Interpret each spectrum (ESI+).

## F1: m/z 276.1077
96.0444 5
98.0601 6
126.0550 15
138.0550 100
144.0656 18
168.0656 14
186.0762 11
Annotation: Composition C11H18NO7+; not identified further. Class: Organooxygen compounds. Estimated probability 1.00. Observed at 2.1 min.
Peak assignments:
- m/z 96.0444 C5H6NO+ (loss of C6H12O6)
- m/z 98.0601 C5H8NO+ (loss of C6H10O6)
- m/z 126.0550 C6H8NO2+ (loss of C5H10O5)
- m/z 138.0550 C7H8NO2+ (loss of C4H10O5)
- m/z 144.0656 C6H10NO3+ (loss of C5H8O4)
- m/z 168.0656 C8H10NO3+ (loss of C3H8O4)
- m/z 186.0762 C8H12NO4+ (loss of C3H6O3)

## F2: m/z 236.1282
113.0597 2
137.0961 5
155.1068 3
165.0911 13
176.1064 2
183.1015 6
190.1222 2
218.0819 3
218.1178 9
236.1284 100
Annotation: Composition C13H18NO3+; not identified further. Estimated probability 0.99. Observed at 2.2 min.
Peak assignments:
- m/z 113.0597 C6H9O2+ (loss of C7H9NO)
- m/z 137.0961 C9H13O+ (loss of C4H5NO2)
- m/z 155.1068 C9H15O2+ (loss of C4H3NO)
- m/z 165.0911 C10H13O2+ (loss of C3H5NO)
- m/z 176.1064 C11H14NO+ (loss of C2H4O2)
- m/z 183.1015 C10H15O3+ (loss of C3H3N)
- m/z 190.1222 C12H16NO+ (loss of CH2O2)
- m/z 218.1178 C13H16NO2+ (loss of H2O)
- m/z 236.1284 precursor

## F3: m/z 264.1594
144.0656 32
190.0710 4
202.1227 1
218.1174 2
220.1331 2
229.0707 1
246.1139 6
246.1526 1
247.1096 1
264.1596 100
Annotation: Composition C15H22NO3+; not identified further. Estimated probability 0.94. Observed at 2.2 min.
Peak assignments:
- m/z 144.0656 C6H10NO3+ (loss of C9H12)
- m/z 218.1174 C13H16NO2+ (loss of C2H6O)
- m/z 220.1331 C13H18NO2+ (loss of C2H4O)
- m/z 264.1596 precursor

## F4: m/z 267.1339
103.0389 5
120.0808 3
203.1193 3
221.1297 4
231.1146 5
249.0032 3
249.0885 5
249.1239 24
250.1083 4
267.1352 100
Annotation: Composition C13H19N2O4+; not identified further. Estimated probability 0.91. Observed at 2.2 min.
Peak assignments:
- m/z 103.0389 C4H7O3+ (loss of C9H12N2O)
- m/z 120.0808 C8H10N+ (loss of C5H9NO4)
- m/z 249.1239 C13H17N2O3+ (loss of H2O)
- m/z 250.1083 C13H16NO4+ (loss of NH3)
- m/z 267.1352 precursor

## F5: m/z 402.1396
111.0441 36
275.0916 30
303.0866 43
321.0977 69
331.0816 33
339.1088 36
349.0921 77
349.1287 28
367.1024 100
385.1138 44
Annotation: C17H24NO10+; most likely C17H20O10 as [M+NH4]+. No structure assigned. Estimated probability 0.98. Observed at 2.3 min.
Peak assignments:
- m/z 111.0441 C6H7O2+
- m/z 275.0916 C15H15O5+ (loss of C2H9NO5)
- m/z 303.0866 C16H15O6+ (loss of CH9NO4)
- m/z 321.0977 C16H17O7+ (loss of CH7NO3)
- m/z 331.0816 C17H15O7+ (loss of H9NO3)
- m/z 349.0921 C17H17O8+ (loss of 2 H2O + NH3)
- m/z 367.1024 C17H19O9+ (loss of H2O + NH3)
- m/z 385.1138 C17H21O10+ (loss of NH3)

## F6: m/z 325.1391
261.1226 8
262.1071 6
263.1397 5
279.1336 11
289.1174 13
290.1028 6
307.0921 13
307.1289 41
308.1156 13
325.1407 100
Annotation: Composition C15H21N2O6+; not identified further. Estimated probability 0.99. Observed at 2.3 min.
Peak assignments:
- m/z 261.1226 C14H17N2O3+ (loss of CH2O2 + H2O)
- m/z 262.1071 C14H16NO4+ (loss of CH5NO2)
- m/z 263.1397 C14H19N2O3+ (loss of CH2O3)
- m/z 279.1336 C14H19N2O4+ (loss of CH2O2)
- m/z 290.1028 C15H16NO5+ (loss of H2O + NH3)
- m/z 307.1289 C15H19N2O5+ (loss of H2O)
- m/z 325.1407 precursor

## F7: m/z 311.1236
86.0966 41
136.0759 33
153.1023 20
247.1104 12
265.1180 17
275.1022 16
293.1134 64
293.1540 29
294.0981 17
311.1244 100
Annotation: C14H19N2O6+; most likely C14H18N2O6 as [M+H]+. No structure assigned. Estimated probability 0.72. Observed at 2.3 min.
Peak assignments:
- m/z 86.0966 C5H12N+
- m/z 136.0759 C8H10NO+ (loss of C6H9NO5)
- m/z 153.1023 C8H13N2O+ (loss of C6H6O5)
- m/z 265.1180 C13H17N2O4+ (loss of CH2O2)
- m/z 275.1022 C14H15N2O4+ (loss of 2 H2O)
- m/z 293.1134 C14H17N2O5+ (loss of H2O)
- m/z 294.0981 C14H16NO6+ (loss of NH3)
- m/z 311.1244 precursor

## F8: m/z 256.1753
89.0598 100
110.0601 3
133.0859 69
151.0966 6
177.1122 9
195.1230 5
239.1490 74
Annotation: Best structure, with high confidence: pentaethylene glycol, OCCOCCOCCOCCOCCO (C10H22O6, [M+NH4]+). Class: Organooxygen compounds. Estimated probability 0.91. Observed at 2.4 min.
Possible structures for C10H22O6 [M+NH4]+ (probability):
- pentaethylene glycol, OCCOCCOCCOCCOCCO 91%
- none of these 9%
Peak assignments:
- m/z 89.0598 C4H9O2+ (*CCOCCO)
- m/z 133.0859 C6H13O3+ (*CCOCCOCCO)
- m/z 151.0966 C6H15O4+ (*OCCOCCOCCO)
- m/z 177.1122 C8H17O4+ (*CCOCCOCCOCCO)
- m/z 195.1230 C8H19O5+ (*OCCOCCOCCOCCO)
- m/z 239.1490 C10H23O6+ (loss of NH3)

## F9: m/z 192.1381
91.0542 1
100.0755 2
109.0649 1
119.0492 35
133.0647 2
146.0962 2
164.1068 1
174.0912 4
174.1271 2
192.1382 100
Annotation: Composition C12H18NO+; not identified further. Estimated probability 1.00. Observed at 2.4 min.
Peak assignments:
- m/z 91.0542 C7H7+ (loss of C5H11NO)
- m/z 100.0755 C5H10NO+ (loss of C7H8)
- m/z 119.0492 C8H7O+ (loss of C4H11N)
- m/z 133.0647 C9H9O+ (loss of C3H9N)
- m/z 146.0962 C10H12N+ (loss of C2H6O)
- m/z 174.1271 C12H16N+ (loss of H2O)
- m/z 192.1382 precursor

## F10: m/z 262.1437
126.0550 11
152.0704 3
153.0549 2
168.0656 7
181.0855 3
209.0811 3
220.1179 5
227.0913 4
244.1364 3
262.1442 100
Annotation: Composition C15H20NO3+; not identified further. Estimated probability 0.91. Observed at 2.4 min.
Peak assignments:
- m/z 126.0550 C6H8NO2+ (loss of C9H12O)
- m/z 152.0704 C8H10NO2+ (loss of C7H10O)
- m/z 153.0549 C8H9O3+ (loss of C7H11N)
- m/z 168.0656 C8H10NO3+ (loss of C7H10)
- m/z 181.0855 C10H13O3+ (loss of C5H7N)
- m/z 262.1442 precursor

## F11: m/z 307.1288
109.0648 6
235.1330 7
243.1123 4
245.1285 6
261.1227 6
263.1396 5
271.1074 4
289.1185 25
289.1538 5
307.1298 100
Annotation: Composition C15H19N2O5+; not identified further. Estimated probability 1.00. Observed at 2.4 min.
Peak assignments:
- m/z 109.0648 C7H9O+ (loss of C8H10N2O4)
- m/z 235.1330 C14H19O3+ (loss of CN2O2)
- m/z 243.1123 C14H15N2O2+ (loss of CH2O2 + H2O)
- m/z 245.1285 C14H17N2O2+ (loss of CH2O3)
- m/z 261.1227 C14H17N2O3+ (loss of CH2O2)
- m/z 263.1396 C14H19N2O3+ (loss of CO2)
- m/z 271.1074 C15H15N2O3+ (loss of 2 H2O)
- m/z 289.1185 C15H17N2O4+ (loss of H2O)
- m/z 307.1298 precursor

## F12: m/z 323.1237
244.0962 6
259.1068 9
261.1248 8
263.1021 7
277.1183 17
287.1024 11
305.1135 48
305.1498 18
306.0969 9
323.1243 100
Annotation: Composition C15H19N2O6+; not identified further. Estimated probability 0.99. Observed at 2.4 min.
Peak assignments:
- m/z 244.0962 C14H14NO3+ (loss of CH5NO3)
- m/z 263.1021 C13H15N2O4+ (loss of C2H4O2)
- m/z 277.1183 C14H17N2O4+ (loss of CH2O2)
- m/z 287.1024 C15H15N2O4+ (loss of 2 H2O)
- m/z 305.1135 C15H17N2O5+ (loss of H2O)
- m/z 306.0969 C15H16NO6+ (loss of NH3)
- m/z 323.1243 precursor

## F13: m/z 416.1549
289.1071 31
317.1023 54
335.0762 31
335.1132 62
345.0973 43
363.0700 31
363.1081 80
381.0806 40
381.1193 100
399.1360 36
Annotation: C18H26NO10+; most likely C18H22O10 as [M+NH4]+. No structure assigned. Estimated probability 0.96. Observed at 2.5 min.
Peak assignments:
- m/z 289.1071 C16H17O5+ (loss of C2H9NO5)
- m/z 317.1023 C17H17O6+ (loss of CH9NO4)
- m/z 335.0762 C16H15O8+ (loss of C2H11NO2)
- m/z 335.1132 C17H19O7+ (loss of CH7NO3)
- m/z 345.0973 C18H17O7+ (loss of H9NO3)
- m/z 363.1081 C18H19O8+ (loss of 2 H2O + NH3)
- m/z 381.1193 C18H21O9+ (loss of H2O + NH3)

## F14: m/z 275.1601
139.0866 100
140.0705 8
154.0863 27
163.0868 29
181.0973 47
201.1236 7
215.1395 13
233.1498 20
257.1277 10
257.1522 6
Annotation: Composition C12H23N2O5+; not identified further. Estimated probability 0.95. Observed at 2.5 min.
Peak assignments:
- m/z 139.0866 C7H11N2O+ (loss of C5H12O4)
- m/z 140.0705 C7H10NO2+ (loss of C5H13NO3)
- m/z 154.0863 C8H12NO2+ (loss of C4H11NO3)
- m/z 163.0868 C9H11N2O+ (loss of C3H12O4)
- m/z 181.0973 C9H13N2O2+ (loss of C3H10O3)
- m/z 201.1236 C9H17N2O3+ (loss of C3H6O2)
- m/z 215.1395 C10H19N2O3+ (loss of C2H4O2)
- m/z 233.1498 C10H21N2O4+ (loss of C2H2O)

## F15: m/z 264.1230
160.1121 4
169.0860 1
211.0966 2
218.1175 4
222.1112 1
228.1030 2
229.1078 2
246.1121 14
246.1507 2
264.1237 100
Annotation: Composition C14H18NO4+; not identified further. Estimated probability 1.00. Observed at 2.5 min.
Peak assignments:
- m/z 160.1121 C11H14N+ (loss of C3H4O4)
- m/z 169.0860 C9H13O3+ (loss of C5H5NO)
- m/z 211.0966 C11H15O4+ (loss of C3H3N)
- m/z 218.1175 C13H16NO2+ (loss of CH2O2)
- m/z 228.1030 C14H14NO2+ (loss of 2 H2O)
- m/z 246.1121 C14H16NO3+ (loss of H2O)
- m/z 264.1237 precursor

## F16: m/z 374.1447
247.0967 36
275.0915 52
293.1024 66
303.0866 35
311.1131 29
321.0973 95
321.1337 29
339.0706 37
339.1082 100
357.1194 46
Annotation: C16H24NO9+; most likely C16H20O9 as [M+NH4]+. No structure assigned. Estimated probability 0.99. Observed at 2.5 min.
Peak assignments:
- m/z 247.0967 C14H15O4+ (loss of C2H9NO5)
- m/z 275.0915 C15H15O5+ (loss of CH9NO4)
- m/z 293.1024 C15H17O6+ (loss of CH7NO3)
- m/z 303.0866 C16H15O6+ (loss of H9NO3)
- m/z 311.1131 C15H19O7+ (loss of CH5NO2)
- m/z 321.0973 C16H17O7+ (loss of 2 H2O + NH3)
- m/z 339.1082 C16H19O8+ (loss of H2O + NH3)

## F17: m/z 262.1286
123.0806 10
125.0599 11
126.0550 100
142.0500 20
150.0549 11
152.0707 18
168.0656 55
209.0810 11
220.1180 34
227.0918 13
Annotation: Composition C11H20NO6+; not identified further. Estimated probability 1.00. Observed at 2.6 min.
Peak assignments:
- m/z 123.0806 C8H11O+ (loss of C3H9NO5)
- m/z 125.0599 C7H9O2+ (loss of C4H11NO4)
- m/z 126.0550 C6H8NO2+ (loss of C5H12O4)
- m/z 142.0500 C6H8NO3+ (loss of C5H12O3)
- m/z 150.0549 C8H8NO2+ (loss of C3H12O4)
- m/z 152.0707 C8H10NO2+ (loss of C3H10O4)
- m/z 168.0656 C8H10NO3+ (loss of C3H10O3)
- m/z 209.0810 C11H13O4+ (loss of 2 H2O + NH3)
- m/z 220.1180 C9H18NO5+ (loss of C2H2O)
- m/z 227.0918 C11H15O5+ (loss of H2O + NH3)

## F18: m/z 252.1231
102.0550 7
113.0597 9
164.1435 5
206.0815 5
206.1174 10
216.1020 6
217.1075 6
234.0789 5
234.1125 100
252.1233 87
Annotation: C13H18NO4+; most likely C13H17NO4 as [M+H]+. No structure assigned. Estimated probability 0.89. Observed at 2.6 min.
Peak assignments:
- m/z 102.0550 C4H8NO2+ (loss of C9H10O2)
- m/z 113.0597 C6H9O2+ (loss of C7H9NO2)
- m/z 164.1435 C11H18N+ (loss of C2O4)
- m/z 206.0815 C11H12NO3+ (loss of C2H6O)
- m/z 206.1174 C12H16NO2+ (loss of CH2O2)
- m/z 216.1020 C13H14NO2+ (loss of 2 H2O)
- m/z 234.1125 C13H16NO3+ (loss of H2O)
- m/z 252.1233 precursor

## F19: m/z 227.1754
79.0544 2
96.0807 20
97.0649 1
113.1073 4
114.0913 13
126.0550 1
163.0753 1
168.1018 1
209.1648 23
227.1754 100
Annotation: Composition C12H23N2O2+; not identified further. Estimated probability 1.00. Observed at 2.6 min.
Peak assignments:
- m/z 79.0544 C6H7+ (loss of C6H16N2O2)
- m/z 96.0807 C6H10N+ (loss of C6H13NO2)
- m/z 97.0649 C6H9O+ (loss of C6H14N2O)
- m/z 113.1073 C6H13N2+ (loss of C6H10O2)
- m/z 114.0913 C6H12NO+ (loss of C6H11NO)
- m/z 126.0550 C6H8NO2+ (loss of C6H15N)
- m/z 168.1018 C9H14NO2+ (loss of C3H9N)
- m/z 209.1648 C12H21N2O+ (loss of H2O)
- m/z 227.1754 precursor

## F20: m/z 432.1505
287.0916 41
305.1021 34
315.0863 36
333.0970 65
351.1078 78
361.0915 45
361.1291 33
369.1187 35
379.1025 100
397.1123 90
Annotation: C18H26NO11+; most likely C18H22O11 as [M+NH4]+. No structure assigned. Estimated probability 0.95. Observed at 2.7 min.
Peak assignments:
- m/z 287.0916 C16H15O5+ (loss of C2H11NO6)
- m/z 305.1021 C16H17O6+ (loss of C2H9NO5)
- m/z 315.0863 C17H15O6+ (loss of CH11NO5)
- m/z 333.0970 C17H17O7+ (loss of CH9NO4)
- m/z 351.1078 C17H19O8+ (loss of CH7NO3)
- m/z 361.0915 C18H17O8+ (loss of H9NO3)
- m/z 369.1187 C17H21O9+ (loss of CH5NO2)
- m/z 379.1025 C18H19O9+ (loss of 2 H2O + NH3)
- m/z 397.1123 C18H21O10+ (loss of H2O + NH3)

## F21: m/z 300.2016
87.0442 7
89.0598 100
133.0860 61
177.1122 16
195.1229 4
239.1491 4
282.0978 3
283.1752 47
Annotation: Best structure, with high confidence: Hexaethylene glycol, OCCOCCOCCOCCOCCOCCO (C12H26O7, [M+NH4]+). Class: Organooxygen compounds. Estimated probability 0.95. Observed at 2.7 min.
Possible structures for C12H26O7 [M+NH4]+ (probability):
- Hexaethylene glycol, OCCOCCOCCOCCOCCOCCO 95%
- none of these 5%
Peak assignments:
- m/z 87.0442 C4H7O2+
- m/z 89.0598 C4H9O2+ (*CCOCCO)
- m/z 133.0860 C6H13O3+ (*CCOCCOCCO)
- m/z 283.1752 C12H27O7+ (loss of NH3)

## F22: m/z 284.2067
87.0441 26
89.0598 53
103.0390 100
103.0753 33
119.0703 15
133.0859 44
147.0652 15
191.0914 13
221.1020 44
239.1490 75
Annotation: C12H30NO6+; most likely C12H26O6 as [M+NH4]+. No structure assigned. Estimated probability 0.90. Observed at 2.8 min.
Peak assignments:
- m/z 87.0441 C4H7O2+ (loss of C8H23NO4)
- m/z 89.0598 C4H9O2+ (loss of C8H21NO4)
- m/z 103.0390 C4H7O3+ (loss of C8H23NO3)
- m/z 103.0753 C5H11O2+ (loss of C7H19NO4)
- m/z 119.0703 C5H11O3+ (loss of C7H19NO3)
- m/z 133.0859 C6H13O3+ (loss of C6H17NO3)
- m/z 147.0652 C6H11O4+ (loss of C6H19NO2)
- m/z 239.1490 C10H23O6+ (loss of C2H7N)

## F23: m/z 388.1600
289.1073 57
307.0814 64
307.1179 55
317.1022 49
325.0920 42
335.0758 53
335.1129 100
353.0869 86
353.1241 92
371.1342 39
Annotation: C17H26NO9+; most likely C17H22O9 as [M+NH4]+. No structure assigned. Estimated probability 0.99. Observed at 2.8 min.
Peak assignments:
- m/z 289.1073 C16H17O5+ (loss of CH9NO4)
- m/z 307.0814 C15H15O7+ (loss of C2H11NO2)
- m/z 307.1179 C16H19O6+ (loss of CH7NO3)
- m/z 317.1022 C17H17O6+ (loss of H9NO3)
- m/z 325.0920 C15H17O8+ (loss of C2H9NO)
- m/z 335.1129 C17H19O7+ (loss of 2 H2O + NH3)
- m/z 353.1241 C17H21O8+ (loss of H2O + NH3)
- m/z 371.1342 C17H23O9+ (loss of NH3)

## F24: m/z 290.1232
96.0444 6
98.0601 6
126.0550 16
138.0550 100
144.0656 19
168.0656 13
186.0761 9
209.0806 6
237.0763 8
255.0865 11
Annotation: Composition C12H20NO7+; not identified further. Class: Organooxygen compounds. Estimated probability 1.00. Observed at 2.8 min.
Peak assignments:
- m/z 96.0444 C5H6NO+ (loss of C7H14O6)
- m/z 98.0601 C5H8NO+ (loss of C7H12O6)
- m/z 126.0550 C6H8NO2+ (loss of C6H12O5)
- m/z 138.0550 C7H8NO2+ (loss of C5H12O5)
- m/z 144.0656 C6H10NO3+ (loss of C6H10O4)
- m/z 168.0656 C8H10NO3+ (loss of C4H10O4)
- m/z 186.0761 C8H12NO4+ (loss of C4H8O3)
- m/z 209.0806 C11H13O4+ (loss of CH7NO3)
- m/z 237.0763 C12H13O5+ (loss of 2 H2O + NH3)
- m/z 255.0865 C12H15O6+ (loss of H2O + NH3)

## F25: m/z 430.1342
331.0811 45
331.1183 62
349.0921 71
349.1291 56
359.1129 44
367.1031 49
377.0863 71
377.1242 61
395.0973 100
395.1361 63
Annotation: C18H24NO11+; most likely C18H20O11 as [M+NH4]+. No structure assigned. Estimated probability 0.96. Observed at 2.8 min.
Peak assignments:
- m/z 331.0811 C17H15O7+ (loss of CH9NO4)
- m/z 349.0921 C17H17O8+ (loss of CH7NO3)
- m/z 367.1031 C17H19O9+ (loss of CH5NO2)
- m/z 377.0863 C18H17O9+ (loss of 2 H2O + NH3)
- m/z 395.0973 C18H19O10+ (loss of H2O + NH3)

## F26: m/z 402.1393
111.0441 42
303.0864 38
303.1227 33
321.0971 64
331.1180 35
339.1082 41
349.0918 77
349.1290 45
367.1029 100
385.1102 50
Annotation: C17H24NO10+; most likely C17H20O10 as [M+NH4]+. No structure assigned. Estimated probability 0.97. Observed at 2.8 min.
Peak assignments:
- m/z 111.0441 C6H7O2+
- m/z 303.0864 C16H15O6+ (loss of CH9NO4)
- m/z 321.0971 C16H17O7+ (loss of CH7NO3)
- m/z 339.1082 C16H19O8+ (loss of CH5NO2)
- m/z 349.0918 C17H17O8+ (loss of 2 H2O + NH3)
- m/z 367.1029 C17H19O9+ (loss of H2O + NH3)

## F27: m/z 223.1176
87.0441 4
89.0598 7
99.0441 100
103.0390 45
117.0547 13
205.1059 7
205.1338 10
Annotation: C9H19O6+; most likely C9H18O6 as [M+H]+. No structure assigned. Estimated probability 0.97. Observed at 2.8 min.
Possible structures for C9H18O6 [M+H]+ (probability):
- O=C(CCOCCOCCO)OCCO (in silico) 16%
- O=C(CCOCCO)OCCOCCO (in silico) 3%
- none of these 81%
Peak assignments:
- m/z 89.0598 C4H9O2+ (loss of C5H10O4)
- m/z 99.0441 C5H7O2+ (loss of C4H12O4)
- m/z 103.0390 C4H7O3+ (loss of C5H12O3)
- m/z 117.0547 C5H9O3+ (loss of C4H10O3)

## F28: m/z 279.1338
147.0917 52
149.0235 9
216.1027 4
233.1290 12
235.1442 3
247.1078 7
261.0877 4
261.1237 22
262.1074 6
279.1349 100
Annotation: Composition C14H19N2O4+; not identified further. Estimated probability 0.95. Observed at 2.8 min.
Peak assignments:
- m/z 147.0917 C9H11N2+ (loss of C5H8O4)
- m/z 149.0235 C8H5O3+ (loss of C6H14N2O)
- m/z 216.1027 C13H14NO2+ (loss of CH5NO2)
- m/z 233.1290 C13H17N2O2+ (loss of CH2O2)
- m/z 235.1442 C13H19N2O2+ (loss of CO2)
- m/z 247.1078 C13H15N2O3+ (loss of CH4O)
- m/z 261.1237 C14H17N2O3+ (loss of H2O)
- m/z 262.1074 C14H16NO4+ (loss of NH3)
- m/z 279.1349 precursor

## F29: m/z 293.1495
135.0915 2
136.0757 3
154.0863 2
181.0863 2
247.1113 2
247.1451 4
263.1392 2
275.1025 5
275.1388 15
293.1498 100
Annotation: Composition C15H21N2O4+; not identified further. Estimated probability 1.00. Observed at 2.8 min.
Peak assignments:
- m/z 135.0915 C8H11N2+ (loss of C7H10O4)
- m/z 136.0757 C8H10NO+ (loss of C7H11NO3)
- m/z 154.0863 C8H12NO2+ (loss of C7H9NO2)
- m/z 181.0863 C10H13O3+ (loss of C5H8N2O)
- m/z 247.1451 C14H19N2O2+ (loss of CH2O2)
- m/z 263.1392 C14H19N2O3+ (loss of CH2O)
- m/z 275.1388 C15H19N2O3+ (loss of H2O)
- m/z 293.1498 precursor

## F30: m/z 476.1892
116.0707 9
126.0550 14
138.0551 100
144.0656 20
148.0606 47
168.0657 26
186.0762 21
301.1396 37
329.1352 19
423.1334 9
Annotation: Level 3: C19H29N3O11 | [M+H]+ | (anNAM)-Ae or isomer | CC(=O)NC1C2OCC(O2)C(O)C1OC(C)C(=O)NC(C)C(=O)NC(CCC(=O)O)C(=O)O. Observed at 2.9 min.
Peak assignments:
- m/z 116.0707 C5H10NO2+
- m/z 126.0550 C6H8NO2+
- m/z 138.0551 C7H8NO2+
- m/z 144.0656 C6H10NO3+
- m/z 148.0606 C5H10NO4+
- m/z 168.0657 C8H10NO3+
- m/z 186.0762 C8H12NO4+
- m/z 301.1396 C13H21N2O6+ (loss of C6H9NO5)
- m/z 329.1352 C14H21N2O7+ (loss of C5H9NO4)

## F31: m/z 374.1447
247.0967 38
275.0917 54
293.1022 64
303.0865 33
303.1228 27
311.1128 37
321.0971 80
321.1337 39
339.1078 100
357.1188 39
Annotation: C16H24NO9+; most likely C16H20O9 as [M+NH4]+. No structure assigned. Estimated probability 0.96. Observed at 2.9 min.
Peak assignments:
- m/z 247.0967 C14H15O4+ (loss of C2H9NO5)
- m/z 275.0917 C15H15O5+ (loss of CH9NO4)
- m/z 293.1022 C15H17O6+ (loss of CH7NO3)
- m/z 303.0865 C16H15O6+ (loss of H9NO3)
- m/z 311.1128 C15H19O7+ (loss of CH5NO2)
- m/z 321.0971 C16H17O7+ (loss of 2 H2O + NH3)
- m/z 339.1078 C16H19O8+ (loss of H2O + NH3)
- m/z 357.1188 C16H21O9+ (loss of NH3)

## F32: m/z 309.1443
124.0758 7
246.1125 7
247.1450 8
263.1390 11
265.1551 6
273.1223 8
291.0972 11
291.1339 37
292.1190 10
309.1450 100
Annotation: Composition C15H21N2O5+; not identified further. Estimated probability 0.99. Observed at 3.0 min.
Peak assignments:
- m/z 124.0758 C7H10NO+ (loss of C8H11NO4)
- m/z 246.1125 C14H16NO3+ (loss of CH5NO2)
- m/z 247.1450 C14H19N2O2+ (loss of CH2O3)
- m/z 263.1390 C14H19N2O3+ (loss of CH2O2)
- m/z 265.1551 C14H21N2O3+ (loss of CO2)
- m/z 291.1339 C15H19N2O4+ (loss of H2O)
- m/z 292.1190 C15H18NO5+ (loss of NH3)
- m/z 309.1450 precursor

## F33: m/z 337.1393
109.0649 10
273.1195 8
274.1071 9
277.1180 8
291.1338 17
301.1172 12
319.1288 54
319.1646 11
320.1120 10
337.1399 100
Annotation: Composition C16H21N2O6+; not identified further. Estimated probability 0.99. Observed at 3.0 min.
Peak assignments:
- m/z 109.0649 C7H9O+
- m/z 274.1071 C15H16NO4+ (loss of CH5NO2)
- m/z 277.1180 C14H17N2O4+ (loss of C2H4O2)
- m/z 291.1338 C15H19N2O4+ (loss of CH2O2)
- m/z 319.1288 C16H19N2O5+ (loss of H2O)
- m/z 337.1399 precursor

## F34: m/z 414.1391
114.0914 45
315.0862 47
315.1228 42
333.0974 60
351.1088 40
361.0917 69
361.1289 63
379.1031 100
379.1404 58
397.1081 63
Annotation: Composition C18H24NO10+; not identified further. Estimated probability 0.96. Observed at 3.0 min.
Peak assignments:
- m/z 315.0862 C17H15O6+ (loss of CH9NO4)
- m/z 333.0974 C17H17O7+ (loss of CH7NO3)
- m/z 361.0917 C18H17O8+ (loss of 2 H2O + NH3)
- m/z 379.1031 C18H19O9+ (loss of H2O + NH3)

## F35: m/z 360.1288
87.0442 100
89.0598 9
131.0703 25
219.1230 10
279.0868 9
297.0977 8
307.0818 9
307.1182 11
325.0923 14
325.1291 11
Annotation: C15H22NO9+; most likely C15H18O9 as [M+NH4]+. No structure assigned. Estimated probability 0.96. Observed at 3.0 min.
Peak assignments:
- m/z 87.0442 C4H7O2+
- m/z 89.0598 C4H9O2+
- m/z 131.0703 C6H11O3+
- m/z 219.1230 C10H19O5+ (loss of C5H3NO4)
- m/z 279.0868 C14H15O6+ (loss of CH7NO3)
- m/z 297.0977 C14H17O7+ (loss of CH5NO2)
- m/z 307.0818 C15H15O7+ (loss of 2 H2O + NH3)
- m/z 325.0923 C15H17O8+ (loss of H2O + NH3)

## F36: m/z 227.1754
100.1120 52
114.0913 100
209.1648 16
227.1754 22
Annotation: Composition C12H23N2O2+; not identified further. Estimated probability 0.99. Observed at 3.0 min.
Peak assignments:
- m/z 100.1120 C6H14N+ (loss of C6H9NO2)
- m/z 114.0913 C6H12NO+ (loss of C6H11NO)
- m/z 209.1648 C12H21N2O+ (loss of H2O)
- m/z 227.1754 precursor

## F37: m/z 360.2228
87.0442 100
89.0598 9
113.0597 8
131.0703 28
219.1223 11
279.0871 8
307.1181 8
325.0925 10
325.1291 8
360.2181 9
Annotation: Composition C14H34NO9+; not identified further. Another ion of the same compound would help confirm this. Estimated probability 0.97. Observed at 3.1 min.
Peak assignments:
- m/z 87.0442 C4H7O2+
- m/z 89.0598 C4H9O2+
- m/z 113.0597 C6H9O2+
- m/z 131.0703 C6H11O3+

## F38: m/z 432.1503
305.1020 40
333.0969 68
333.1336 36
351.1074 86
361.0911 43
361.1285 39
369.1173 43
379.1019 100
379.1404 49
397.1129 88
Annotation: Composition C18H26NO11+; not identified further. Estimated probability 0.95. Observed at 3.1 min.
Peak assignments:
- m/z 305.1020 C16H17O6+ (loss of C2H9NO5)
- m/z 333.0969 C17H17O7+ (loss of CH9NO4)
- m/z 351.1074 C17H19O8+ (loss of CH7NO3)
- m/z 361.0911 C18H17O8+ (loss of H9NO3)
- m/z 369.1173 C17H21O9+ (loss of CH5NO2)
- m/z 379.1019 C18H19O9+ (loss of 2 H2O + NH3)
- m/z 397.1129 C18H21O10+ (loss of H2O + NH3)

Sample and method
Source given for the study: environmental samples
Instrument: Q Exactive
Study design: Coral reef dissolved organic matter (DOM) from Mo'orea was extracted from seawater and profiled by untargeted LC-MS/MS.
Method: Q Exactive LC-MS/MS, PPL extract
Setting: coral reef, Mo'orea
Material: seawater DOM (PPL extract)
Data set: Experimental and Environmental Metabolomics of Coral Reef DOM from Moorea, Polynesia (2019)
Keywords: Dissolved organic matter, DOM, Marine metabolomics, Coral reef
